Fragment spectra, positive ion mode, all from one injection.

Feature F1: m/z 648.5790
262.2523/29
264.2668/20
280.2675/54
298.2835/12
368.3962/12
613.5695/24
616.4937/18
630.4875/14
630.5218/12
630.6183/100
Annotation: Unassigned. It comes off at 8.9 min.

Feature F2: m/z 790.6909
263.2369/9 (C18H31O+)
491.4086/81 (C31H55O4+)
493.4236/94 (C31H57O4+)
519.4395/67 (C33H59O4+)
545.4557/22 (C35H61O4+)
547.4707/26 (C35H63O4+)
573.4861/71 (C37H65O4+)
601.5170/100 (C39H69O4+)
773.6632/22 (C49H89O6+)
790.6898/40 (precursor)
Annotation: Lipid: TG 46:3 (C49H88O6, [M+NH4]+). It comes off at 9.5 min.

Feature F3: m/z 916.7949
279.2318/3
601.5173/33 (C39H69O4+)
603.5326/44 (C39H71O4+)
615.4969/8 (C39H67O5+)
617.5119/100 (C39H69O5+)
619.5272/40 (C39H71O5+)
899.7674/22 (C57H103O7+)
916.7928/52 (precursor)
Annotation: Likely formula C57H102O7 ([M+NH4]+, ion C57H106NO7+). Class: Glycerolipids. It comes off at 9.6 min.

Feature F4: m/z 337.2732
67.0585/5
81.0739/7
135.1172/6 (C10H15+)
151.1124/15 (C10H15O+)
161.1303/7
179.1433/25 (C12H19O+)
259.2089/5
277.2167/100 (C18H29O2+)
295.2259/18 (C18H31O3+)
337.2745/95 (precursor)
Annotation: Ion formula C21H37O3+; adduct and structure open. May be an in-source fragment. It comes off at 9.4 min.

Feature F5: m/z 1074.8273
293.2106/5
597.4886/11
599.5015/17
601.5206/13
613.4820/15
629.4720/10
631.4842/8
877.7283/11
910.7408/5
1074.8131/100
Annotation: Unassigned. It comes off at 8.8 min.

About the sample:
Source given for the study: Homo sapiens/Rattus norvegicus
This injection: method: QTOF positive mode
Title: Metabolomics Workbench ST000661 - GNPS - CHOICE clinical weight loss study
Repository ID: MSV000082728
